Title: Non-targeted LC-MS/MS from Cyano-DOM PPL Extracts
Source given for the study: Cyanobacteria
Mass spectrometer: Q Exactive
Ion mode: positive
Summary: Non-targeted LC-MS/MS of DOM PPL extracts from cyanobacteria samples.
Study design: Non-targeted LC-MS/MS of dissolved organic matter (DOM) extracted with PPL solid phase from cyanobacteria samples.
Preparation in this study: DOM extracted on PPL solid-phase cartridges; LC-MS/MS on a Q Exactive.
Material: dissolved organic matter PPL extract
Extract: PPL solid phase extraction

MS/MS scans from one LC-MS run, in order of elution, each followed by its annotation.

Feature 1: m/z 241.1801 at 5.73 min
57.0701;100 [C4H9+] 87.0442;5 [C4H7O2+] 99.0445;3 109.1016;2 113.0599;3 121.1013;2 123.0807;2 171.1013;3 185.1171;48 [C10H17O3+] 200.2370;10 223.1694;3 241.1797;45 [precursor]
Call: The ion is C14H25O3+.

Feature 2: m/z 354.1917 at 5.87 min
57.0701;11 [C4H9+] 59.0492;13 [C3H7O+] 74.0965;100 81.0700;13 [C6H9+] 87.0439;10 [C4H7O2+] 95.0858;13 [C7H11+] 97.0651;14 [C6H9O+] 101.0600;11 [C5H9O2+] 107.0858;9 [C8H11+] 109.0650;18 [C7H9O+] 111.0441;12 [C6H7O2+] 111.0808;10 [C7H11O+] 113.0599;19 [C6H9O2+] 116.0530;11 119.0857;10 [C9H11+] 123.0806;21 [C8H11O+] 130.1589;19 137.0595;53 [C8H9O2+] 153.0546;34 [C8H9O3+] 173.1189;9 273.1844;14 291.1594;14 [C17H23O4+] 291.1967;15 301.1799;17 319.1537;22 [C18H23O5+] 319.1911;33 337.1642;30 [C18H25O6+] 337.2023;18
Call: The ion is C18H28NO6+.

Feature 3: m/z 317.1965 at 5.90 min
55.0544;11 [C4H7+] 69.0699;16 [C5H9+] 71.0491;7 [C4H7O+] 72.0807;8 81.0698;8 [C6H9+] 83.0492;16 [C5H7O+] 83.0855;6 [C6H11+] 93.0702;10 [C7H9+] 95.0859;15 [C7H11+] 97.0651;15 [C6H9O+] 101.0601;76 [C5H9O2+] 107.0860;15 [C8H11+] 109.0648;6 [C7H9O+] 109.1018;9 [C8H13+] 111.0443;100 [C6H7O2+] 111.0806;9 [C7H11O+] 113.0600;6 [C6H9O2+] 121.1015;6 [C9H13+] 123.0806;8 [C8H11O+] 129.0547;84 [C6H9O3+] 133.1012;6 [C10H13+] 135.1168;37 [C10H15+] 147.0653;46 [C6H11O4+] 153.1273;62 [C10H17O+] 171.1379;42 [C10H19O2+] 281.1758;17 [C16H25O4+] 299.1275;6 299.1640;7
Call: Likely formula C16H28O6 ([M+H]+, ion C16H29O6+).

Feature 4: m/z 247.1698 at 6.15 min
95.0859;7 [C7H11+] 107.0858;5 [C8H11+] 109.1014;7 [C8H13+] 111.0805;11 [C7H11O+] 118.0866;5 119.0492;6 [C8H7O+] 119.0855;5 [C9H11+] 121.1013;7 [C9H13+] 133.1015;5 [C10H13+] 137.0960;35 [C9H13O+] 145.1013;7 [C11H13+] 147.1166;4 [C11H15+] 151.1118;4 [C10H15O+] 159.1170;8 [C12H15+] 169.1016;7 [C13H13+] 171.1171;5 [C13H15+] 173.1326;13 [C13H17+] 183.1168;5 [C14H15+] 187.1118;8 [C13H15O+] 201.1274;6 [C14H17O+] 201.1635;7 [C15H21+] 211.1121;7 211.1480;10 [C16H19+] 219.1741;4 [C15H23O+] 229.0853;4 229.1229;12 229.1587;26 [C16H21O+] 247.1698;100 [precursor]
Call: The ion is C16H23O2+.

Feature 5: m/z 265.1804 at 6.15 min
58.0654;17 69.0335;49 [C4H5O+] 69.0698;12 [C5H9+] 72.0809;33 74.0964;20 81.0336;18 [C5H5O+] 83.0493;33 [C5H7O+] 95.0858;16 [C7H11+] 99.0444;18 [C5H7O2+] 107.0860;13 [C8H11+] 109.0649;14 [C7H9O+] 109.1014;27 [C8H13+] 111.0444;21 [C6H7O2+] 111.0808;24 [C7H11O+] 119.0494;97 [C8H7O+] 121.1014;11 [C9H13+] 123.0806;16 [C8H11O+] 129.0547;47 [C6H9O3+] 137.0960;93 [C9H13O+] 151.1120;13 [C10H15O+] 155.1068;14 [C9H15O2+] 159.1170;11 [C12H15+] 182.9024;88 211.1488;16 [C16H19+] 219.1747;55 [C15H23O+] 229.1591;32 [C16H21O+] 247.1696;100 [C16H23O2+] 265.1801;69 [precursor]
Call: The ion is C16H25O3+.

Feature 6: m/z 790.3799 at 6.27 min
69.0335;6 [C4H5O+] 93.0701;3 105.0702;100 [C8H9+] 111.0443;3 121.0649;37 [C8H9O+] 129.0547;6 [C6H9O3+] 147.0653;8 [C6H11O4+] 267.1227;9 [C14H19O5+] 387.1801;23 [C22H27O6+]
Call: Likely formula C22H26O6 ([2M+NH4]+, ion C44H56NO12+). Another ion of the same compound would help confirm this.

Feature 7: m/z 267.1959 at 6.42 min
57.0337;11 67.0543;7 [C5H7+] 69.0335;17 [C4H5O+] 69.0699;8 [C5H9+] 71.0492;16 [C4H7O+] 81.0700;20 [C6H9+] 83.0493;8 [C5H7O+] 83.0858;8 [C6H11+] 85.0287;8 85.0649;8 93.0701;16 [C7H9+] 95.0858;17 [C7H11+] 98.9845;14 105.0702;7 [C8H9+] 107.0859;12 [C8H11+] 109.0651;21 [C7H9O+] 109.1013;16 [C8H13+] 111.0442;8 119.0857;9 [C9H11+] 121.0649;30 [C8H9O+] 121.1013;16 [C9H13+] 123.0806;34 [C8H11O+] 125.0958;7 [C8H13O+] 135.1166;7 [C10H15+] 169.0858;18 239.2007;13 249.1850;62 [C16H25O2+] 267.1955;100 [precursor]
Call: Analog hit: FA 18:2;O3 | [M+H-2H2O]+ | delta -26.0157 | -C2H2. Ion formula C16H27O3+. The scaffold is a hypothesis.

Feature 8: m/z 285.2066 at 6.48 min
69.0699;62 [C5H9+] 83.0856;13 [C6H11+] 95.0857;19 [C7H11+] 97.1015;39 [C7H13+] 107.0495;12 [C7H7O+] 109.1014;28 [C8H13+] 111.1170;57 [C8H15+] 113.0599;13 [C6H9O2+] 123.1168;13 [C9H15+] 125.0963;10 [C8H13O+] 129.0910;14 [C7H13O2+] 133.1009;11 [C10H13+] 137.0960;20 [C9H13O+] 143.1068;12 [C8H15O2+] 147.1168;13 [C11H15+] 151.1117;16 [C10H15O+] 155.1067;29 [C9H15O2+] 161.1322;10 163.1484;13 [C12H19+] 165.1274;11 [C11H17O+] 165.1637;10 [C12H21+] 169.1225;14 [C10H17O2+] 203.1794;44 [C15H23+] 221.1902;100 [C15H25O+] 239.2010;19 [C15H27O2+] 249.1848;25 [C16H25O2+] 267.1956;55 [C16H27O3+] 285.2070;26 [precursor]
Call: The ion is C16H29O4+.

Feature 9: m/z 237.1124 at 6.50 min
57.0701;19 [C4H9+] 69.0699;13 [C5H9+] 95.0858;23 [C7H11+] 107.0859;28 [C8H11+] 109.1015;41 [C8H13+] 111.0442;18 [C6H7O2+] 111.0807;14 [C7H11O+] 119.0857;14 [C9H11+] 121.1014;34 [C9H13+] 123.0805;16 [C8H11O+] 135.1169;16 [C10H15+] 137.0959;32 [C9H13O+] 151.1120;22 [C10H15O+] 153.0547;22 [C8H9O3+] 159.1166;19 [C12H15+] 161.1325;27 172.9774;41 175.1479;14 177.1276;24 177.1638;34 179.1072;13 [C11H15O2+] 179.1431;37 191.1065;20 [C12H15O2+] 196.1695;16 201.1636;16 209.1173;100 [C12H17O3+] 219.1746;51 237.1108;18 [precursor]
Call: The ion is C13H17O4+.

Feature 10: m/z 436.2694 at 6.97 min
74.0965;35 87.0443;8 [C4H7O2+] 89.0599;60 91.0544;2 93.0702;5 [C7H9+] 97.0650;3 99.0447;4 105.0702;100 [C8H9+] 109.1016;3 111.0807;3 119.0858;2 121.0649;67 [C8H9O+] 127.1119;7 [C8H15O+] 130.1590;11 131.0856;3 133.0859;42 147.0804;9 [C10H11O+] 149.0965;3 165.0910;29 [C10H13O2+] 177.1122;10 209.1171;13 [C12H17O3+] 225.1280;2 227.1283;4 [C12H19O4+] 269.1532;7 271.1551;4 315.1806;82 [C16H27O6+] 419.2425;23 [C24H35O6+] 436.2694;2 [precursor]
Call: The ion is C24H38NO6+.

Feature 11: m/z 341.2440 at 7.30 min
55.0545;3 57.0701;13 [C4H9+] 67.0542;3 69.0698;4 71.0855;7 [C5H11+] 81.0700;7 [C6H9+] 83.0857;8 [C6H11+] 85.1012;7 [C6H13+] 93.0703;4 [C7H9+] 95.0159;3 95.0859;12 [C7H11+] 97.0655;2 109.1016;9 [C8H13+] 111.0810;2 119.0858;9 [C9H11+] 121.1009;5 [C9H13+] 123.0806;4 123.1171;5 [C9H15+] 141.0658;100 [C6H9N2O2+] 142.0500;74 [C6H8NO3+] 159.0765;68 [C6H11N2O3+] 183.1740;4 [C12H23O+] 191.2346;3 202.9411;2 213.1421;4 223.1802;4 226.2169;41 [C14H28NO+] 323.2413;5
Call: Likely formula C18H32N2O4 ([M+H]+, ion C18H33N2O4+).
